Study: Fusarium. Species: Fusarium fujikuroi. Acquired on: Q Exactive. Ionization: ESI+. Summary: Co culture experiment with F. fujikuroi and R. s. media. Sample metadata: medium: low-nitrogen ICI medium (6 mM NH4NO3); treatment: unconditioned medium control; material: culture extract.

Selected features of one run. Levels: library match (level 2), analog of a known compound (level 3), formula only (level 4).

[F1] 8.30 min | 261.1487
229.122 12 C15H17O2+ (loss of CH4O)
211.112 7 C15H15O+ (loss of CH6O2)
202.131 18
201.128 100 C14H17O+ (loss of C2H4O2)
188.115 14
187.112 90 C13H15O+ (loss of C3H6O2)
183.117 15 C14H15+ (loss of C2H6O3)
171.081 6 C12H11O+ (loss of C4H10O2)
160.120 7
159.117 50 C12H15+
159.081 10 C11H11O+
143.086 14 C11H11+
120.081 15
86.061 6
ID: Precursor ion composition C16H21O3+; no structure assigned.

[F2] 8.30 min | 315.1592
287.164 11 C18H23O3+ (loss of CO)
270.157 23
269.154 100 C18H21O2+ (loss of CH2O2)
251.143 7 C18H19O+ (loss of CH2O2 + H2O)
242.162 10
241.159 49 C17H21O+ (loss of C2H2O3)
227.107 3 C15H15O2+ (loss of C4H8O2)
225.164 3 C17H21+ (loss of C2H2O4)
223.148 5 C17H19+ (loss of C2H4O4)
213.164 5 C16H21+
183.117 4
ID: Level 3: related to the [M+H]+ ion of 8,9-epoxy-14-oxo-germacra-1,10E,4,5Z,7,11-trienolide, C=C1C(=O)OC2C=C(C)CCC=C(C=O)C3OC3C12, with +C4H6 (+54.0470 Da). Likely C19H22O4, observed as [M+H]+. The link is tentative.

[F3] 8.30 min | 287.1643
287.164 7 C18H23O3+ (precursor)
270.157 8
269.153 37 C18H21O2+ (loss of H2O)
243.138 7 C16H19O2+ (loss of C2H4O)
242.162 9
241.159 40 C17H21O+ (loss of CH2O2)
226.167 20
225.164 100 C17H21+ (loss of CH2O3)
223.148 11 C17H19+ (loss of CH2O2 + H2O)
213.128 6 C15H17O+ (loss of C3H6O2)
197.133 6 C15H17+ (loss of C3H6O3)
183.117 12 C14H15+
181.101 6 C14H13+
105.070 9 C8H9+
ID: Ion formula C18H23O3+; adduct and structure open.

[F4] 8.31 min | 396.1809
396.182 22 C23H26NO5+ (precursor)
364.154 30 C22H22NO4+ (loss of CH4O)
346.144 24 C22H20NO3+ (loss of CH6O2)
337.164 26
336.160 100 C21H22NO3+ (loss of C2H4O2)
319.160 20
318.150 61 C21H20NO2+ (loss of C2H6O3)
263.107 69 C18H15O2+
239.107 29 C16H15O2+
235.112 25 C17H15O+
211.112 46 C15H15O+
185.133 25 C14H17+
170.045 66 C7H8NO4+
105.071 22 C8H9+
ID: Likely formula C23H25NO5 ([M+H]+, ion C23H26NO5+).

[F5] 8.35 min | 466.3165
413.288 32
412.285 100 C26H38NO3+ (loss of 3 H2O)
338.257 24
337.253 90 C24H33O+
319.243 41 C24H31+
227.144 23 C16H19O+
213.164 17 C16H21+
209.133 18 C16H17+
209.117 14
159.117 16 C12H15+
158.081 22 C7H12NO3+
135.081 16
101.060 17
76.040 22 C2H6NO2+
ID: Tentative: glycocholic acid (C26H43NO6, [M+H]+), CC(CCC(=O)NCC(=O)O)C1CCC2C3C(O)CC4CC(O)CCC4(C)C3CC(O)C12C, or a close isomer.

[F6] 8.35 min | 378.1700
346.143 16 C22H20NO3+ (loss of CH4O)
328.133 17 C22H18NO2+ (loss of CH6O2)
319.156 15
318.149 50 C21H20NO2+ (loss of C2H4O2)
300.138 21 C21H18NO+ (loss of C2H6O3)
288.138 21 C20H18NO+ (loss of C3H6O3)
182.089 12
181.086 100 C10H13O3+
163.076 18 C10H11O2+
139.076 60 C8H11O2+
121.065 86 C8H9O+
109.029 14 C6H5O2+
105.071 23 C8H9+
101.060 15 C5H9O2+
ID: Ion formula C23H24NO4+; adduct and structure open. This ion alone may not settle the call.

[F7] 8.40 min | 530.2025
528.220 13
364.156 13 C22H22NO4+
346.144 16 C22H20NO3+
336.160 21 C21H22NO3+
318.149 26 C21H20NO2+
265.122 27 C18H17O2+
263.107 16 C18H15O2+
239.107 32 C16H15O2+
233.081 24 C13H13O4+
213.128 14 C15H17O+
211.112 18 C15H15O+
185.133 37 C14H17+
170.045 11 C7H8NO4+
151.039 100 C8H7O3+
ID: Likely formula C27H31NO10 ([M+H]+, ion C27H32NO10+).

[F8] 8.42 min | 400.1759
400.174 45 C22H26NO6+ (precursor)
382.165 65 C22H24NO5+ (loss of H2O)
364.154 43 C22H22NO4+ (loss of 2 H2O)
336.160 65 C21H22NO3+ (loss of CH2O2 + H2O)
311.126 34
281.117 38 C18H17O3+
265.123 41 C18H17O2+
253.122 62 C17H17O2+
241.122 68 C16H17O2+
239.107 49 C16H15O2+
225.127 38 C16H17O+
213.128 67 C15H17O+
211.112 100 C15H15O+
105.071 44 C8H9+
ID: Ion formula C22H26NO6+; adduct and structure open.

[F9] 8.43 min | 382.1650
382.164 6 C22H24NO5+ (precursor)
336.159 5 C21H22NO3+ (loss of CH2O2)
239.107 4
234.084 7
233.081 53 C13H13O4+
213.128 3
211.112 3
205.086 20 C12H13O3+
152.043 7
151.039 100 C8H7O3+
105.071 8 C8H9+
ID: Ion formula C22H24NO5+; adduct and structure open.

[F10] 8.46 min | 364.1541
364.154 100 C22H22NO4+ (precursor)
336.160 67 C21H22NO3+ (loss of CO)
318.148 51 C21H20NO2+ (loss of CH2O2)
308.163 37
306.149 36 C20H20NO2+ (loss of C2H2O2)
293.154 32 C20H21O2+ (loss of C2HNO2)
265.122 39 C18H17O2+ (loss of C4H5NO2)
263.107 89 C18H15O2+
251.107 38 C17H15O2+
249.127 49
121.065 44 C8H9O+
115.076 65 C6H11O2+
105.071 52 C8H9+
101.060 33 C5H9O2+
ID: Ion formula C22H22NO4+; adduct and structure open.

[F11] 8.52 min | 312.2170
266.211 19 C16H28NO2+ (loss of CH2O2)
160.097 5 C7H14NO3+
154.131 7
153.128 55 C10H17O+
151.112 19 C10H15O+
149.133 10 C11H17+
142.087 17 C7H12NO2+
135.117 5 C10H15+
132.102 7 C6H14NO2+
119.090 5
118.087 97 C5H12NO2+
114.092 62 C6H12NO+
86.097 8 C5H12N+
72.082 100 C4H10N+
ID: Likely formula C17H29NO4 ([M+H]+, ion C17H30NO4+). Class: Carboxylic acids and derivatives.
Chance of each structure for C17H29NO4 [M+H]+: CCCCCC1C(=O)CCC1CC(=O)NC(C(=O)O)C(C)C (in silico): 19%; none of these: 81%

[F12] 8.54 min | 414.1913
396.181 8 C23H26NO5+ (loss of H2O)
364.154 9 C22H22NO4+ (loss of CH6O2)
336.161 24 C21H22NO3+ (loss of C2H6O3)
335.165 27 C22H23O3+ (loss of CH5NO3)
318.149 26 C21H20NO2+ (loss of C2H8O4)
294.157 25
293.154 100 C20H21O2+
288.138 12 C20H18NO+
275.143 14 C20H19O+
239.107 20 C16H15O2+
213.128 32 C15H17O+
211.112 10 C15H15O+
185.133 9 C14H17+
170.045 22 C7H8NO4+
ID: Ion formula C23H28NO6+; adduct and structure open.

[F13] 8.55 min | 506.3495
506.348 17 C29H48NO6+ (precursor)
489.341 25
488.337 67 C29H46NO5+ (loss of H2O)
471.330 35
470.327 100 C29H44NO4+ (loss of 2 H2O)
367.320 9
340.272 11
339.269 37 C24H35O+
321.258 24
229.159 8 C16H21O+
215.180 10 C16H23+
185.133 8
150.076 8
132.066 61 C5H10NO3+
ID: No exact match. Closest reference: Pro-DCA, CC(CCC(=O)N1CCCC1C(=O)O)C1CCC2C3CCC4CC(O)CCC4(C)C3CC(O)C12C ([M+H]+ 490.3527), shifted by +15.9949 (+O). Formula C29H47NO6, [M+H]+. The scaffold is a hypothesis.

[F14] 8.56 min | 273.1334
241.123 7
221.154 6
213.128 9
211.112 11
173.081 34 C8H13O4+
157.086 20 C8H13O3+
155.070 14 C8H11O3+
139.076 25 C8H11O2+
111.081 14 C7H11O+
101.060 100 C5H9O2+
101.024 16 C4H5O3+
83.086 6 C6H11+
73.066 71 C4H9O+
71.087 12 C5H11+
ID: Ion formula C13H21O6+; adduct and structure open. This ion alone may not settle the call.

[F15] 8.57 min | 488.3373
471.331 33
470.327 100 C29H44NO4+ (loss of H2O)
339.269 38 C24H35O+
334.144 25
321.258 30 C24H33+
241.122 24 C16H17O2+
229.081 19
213.128 47 C15H17O+
211.112 23 C15H15O+
194.045 35 C9H8NO4+
185.133 24 C14H17+
151.039 34 C8H7O3+
132.066 72 C5H10NO3+
124.040 19 C6H6NO2+
ID: Ion formula C29H46NO5+; adduct and structure open. Class: Steroids and steroid derivatives.

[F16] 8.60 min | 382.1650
382.164 47 C22H24NO5+ (precursor)
364.154 21 C22H22NO4+ (loss of H2O)
336.160 36 C21H22NO3+ (loss of CH2O2)
334.144 26 C21H20NO3+ (loss of CH4O2)
306.149 39 C20H20NO2+ (loss of C2H4O3)
239.107 69 C16H15O2+
213.128 45 C15H17O+
211.112 44 C15H15O+
204.076 45
185.133 24 C14H17+
151.039 27 C8H7O3+
127.076 24 C7H11O2+
117.055 40 C5H9O3+
105.071 100 C8H9+
ID: Ion formula probably C22H24NO5+.

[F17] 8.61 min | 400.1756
359.076 51
281.117 67 C18H17O3+
265.123 88 C18H17O2+
253.123 73 C17H17O2+
241.122 89 C16H17O2+
239.108 59 C16H15O2+
237.128 44 C17H17O+
215.144 50 C15H19O+
213.127 100 C15H17O+
211.112 48 C15H15O+
185.096 62 C13H13O+
127.076 58 C7H11O2+
121.065 53 C8H9O+
105.071 61 C8H9+
ID: Likely formula C22H25NO6 ([M+H]+, ion C22H26NO6+).

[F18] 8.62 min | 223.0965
200.973 6
191.071 12 C11H11O3+ (loss of CH4O)
177.957 5
164.079 12
163.075 100 C10H11O2+ (loss of C2H4O2)
156.983 4
155.975 5
135.081 5 C9H11O+ (loss of C3H4O3)
123.081 3
115.076 9 C6H11O2+
111.045 13 C6H7O2+
73.066 3
ID: Likely formula C12H14O4 ([M+H]+, ion C12H15O4+).

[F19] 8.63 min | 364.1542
364.154 100 C22H22NO4+ (precursor)
346.143 43 C22H20NO3+ (loss of H2O)
336.160 50 C21H22NO3+ (loss of CO)
323.093 30
318.148 56 C21H20NO2+ (loss of CH2O2)
306.148 46
304.133 33 C20H18NO2+ (loss of C2H4O2)
263.107 56 C18H15O2+
248.144 31 C18H18N+
239.107 37 C16H15O2+
121.065 38 C8H9O+
115.076 33 C6H11O2+
105.070 54 C8H9+
101.060 45 C5H9O2+
ID: Ion formula C22H22NO4+; adduct and structure open.

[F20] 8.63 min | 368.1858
368.186 28 C22H26NO4+ (precursor)
350.175 12 C22H24NO3+ (loss of H2O)
322.180 9 C21H24NO2+ (loss of CH2O2)
267.138 10 C18H19O2+
226.131 15
225.127 61 C16H17O+
212.120 11 C15H16O+•
211.112 9 C15H15O+
198.136 18
197.133 100 C15H17+
185.133 8 C14H17+
171.117 10 C13H15+
151.039 8 C8H7O3+
105.070 11 C8H9+
ID: Ion formula C22H26NO4+; adduct and structure open.

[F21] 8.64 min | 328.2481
264.233 7 C17H30NO+ (loss of CH2O2 + H2O)
179.143 11 C12H19O+
161.133 12 C12H17+
137.133 12 C10H17+
135.117 14 C10H15+
135.081 10
133.105 7
132.102 98 C6H14NO2+
121.065 8
105.071 7 C8H9+
95.086 18 C7H11+
86.097 100 C5H12N+
81.071 10 C6H9+
67.055 6 C5H7+
ID: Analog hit: FA 12:2 amide of leucine | [M+H]+ | delta +18.0106 | +H2O. Ion formula C18H34NO4+. Likely change: water added: a hydrated form, or a less dehydrated ion of the same compound. Treat the relationship as a lead only.

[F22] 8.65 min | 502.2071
364.154 36 C22H22NO4+
336.160 77 C21H22NO3+
318.149 38 C21H20NO2+
241.123 27 C16H17O2+
239.107 49 C16H15O2+
213.127 37 C15H17O+
211.112 100 C15H15O+
196.061 25 C9H10NO4+
185.133 60 C14H17+
173.096 29 C12H13O+
170.045 31 C7H8NO4+
151.039 35 C8H7O3+
135.081 26 C9H11O+
90.092 93 C4H12NO+
ID: Likely formula C26H31NO9 ([M+H]+, ion C26H32NO9+).

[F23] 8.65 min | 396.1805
364.154 24 C22H22NO4+ (loss of CH4O)
346.143 26 C22H20NO3+ (loss of CH6O2)
337.165 19
336.160 79 C21H22NO3+ (loss of C2H4O2)
319.154 26
318.149 100 C21H20NO2+ (loss of C2H6O3)
308.165 14 C20H22NO2+ (loss of C3H4O3)
300.139 32 C21H18NO+ (loss of C2H8O4)
263.106 14 C18H15O2+
239.107 17 C16H15O2+
211.112 28 C15H15O+
185.133 14 C14H17+
183.081 18 C13H11O+
170.045 27 C7H8NO4+
ID: Likely formula C23H25NO5 ([M+H]+, ion C23H26NO5+).

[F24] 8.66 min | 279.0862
279.087 100 C14H15O6+ (precursor)
261.076 13 C14H13O5+ (loss of H2O)
251.081 5
219.174 6
208.032 6
207.029 49 C10H7O5+ (loss of C4H8O)
179.034 7 C9H7O4+
149.024 5 C8H5O3+
135.081 5 C9H11O+
121.065 5 C8H9O+
115.076 8 C6H11O2+
106.074 6
105.071 70 C8H9+
73.066 10 C4H9O+
ID: Likely formula C14H14O6 ([M+H]+, ion C14H15O6+).

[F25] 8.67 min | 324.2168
279.215 9
278.211 41 C17H28NO2+ (loss of CH2O2)
260.201 11 C17H26NO+ (loss of CH2O2 + H2O)
193.123 8 C12H17O2+
173.045 9
152.115 11
151.112 100 C10H15O+
147.117 15 C11H15+
135.081 14
133.101 13 C10H13+
132.102 53 C6H14NO2+
128.107 16 C7H14NO+
105.071 16 C8H9+
86.097 91 C5H12N+
ID: Putatively JA-L-Ile (C18H29NO4, [M+H]+): CCC=CCC1C(=O)CCC1CC(=O)NC(C(=O)O)C(C)CC Regioisomers cannot be ruled out by MS2.

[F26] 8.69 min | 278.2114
278.212 36 C17H28NO2+ (precursor)
261.076 9
219.175 10 C15H23O+ (loss of C2H5NO)
210.149 8 C12H20NO2+ (loss of C5H8)
207.029 21
151.112 74 C10H15O+
147.117 10 C11H15+
135.081 11 C9H11O+
133.102 19 C10H13+
128.107 24 C7H14NO+
105.071 39 C8H9+
93.071 10 C7H9+
86.097 100 C5H12N+
69.071 10 C5H9+
ID: Ion formula C17H28NO2+; adduct and structure open.

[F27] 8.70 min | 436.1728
436.173 100 C23H27NNaO6+ (precursor)
421.149 5 C22H24NNaO6+•
418.160 2
377.160 3 C21H24NNaO4+•
268.139 3
267.136 13 C16H20NaO2+
251.127 2 C12H20NaO4+
245.066 3 C11H12NNaO4+•
192.027 2 C7H7NNaO4+
174.100 1
173.096 12 C12H13O+
164.031 2
135.044 6 C8H7O2+
117.055 9 C5H9O3+
ID: Ion formula C23H27NNaO6+; adduct and structure open. This ion alone may not settle the call.

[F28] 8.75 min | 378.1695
378.169 11 C23H24NO4+ (precursor)
346.143 11 C22H20NO3+ (loss of CH4O)
328.132 7
319.157 10 C21H21NO2+•
318.149 39 C21H20NO2+ (loss of C2H4O2)
300.139 8 C21H18NO+ (loss of C2H6O3)
239.107 8 C16H15O2+
160.097 10 C7H14NO3+
129.055 12 C6H9O3+
121.065 7 C8H9O+
111.045 11 C6H7O2+
106.074 7
105.071 100 C8H9+
88.040 34 C3H6NO2+
ID: Ion formula C23H24NO4+; adduct and structure open. This ion alone may not settle the call.

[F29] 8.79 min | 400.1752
400.175 53 C22H26NO6+ (precursor)
382.165 42 C22H24NO5+ (loss of H2O)
364.155 34 C22H22NO4+ (loss of 2 H2O)
265.123 41 C18H17O2+
243.138 27 C16H19O2+
242.127 26
241.122 100 C16H17O2+
237.127 23 C17H17O+
215.143 52 C15H19O+
214.134 24
213.128 89 C15H17O+
197.133 25 C15H17+
185.097 53 C13H13O+
157.102 23 C12H13+
ID: Ion formula probably C22H26NO6+.

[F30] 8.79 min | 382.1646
382.166 97 C22H24NO5+ (precursor)
364.155 44 C22H22NO4+ (loss of H2O)
363.086 56
336.160 50 C21H22NO3+ (loss of CH2O2)
334.144 69 C21H20NO3+ (loss of CH4O2)
306.149 100 C20H20NO2+ (loss of C2H4O3)
288.139 46 C20H18NO+ (loss of C2H6O4)
265.122 63 C18H17O2+
239.107 62 C16H15O2+
237.128 47 C17H17O+
217.050 59 C12H9O4+
213.128 56 C15H17O+
211.112 41 C15H15O+
185.133 61 C14H17+
ID: Ion formula C22H24NO5+; adduct and structure open.
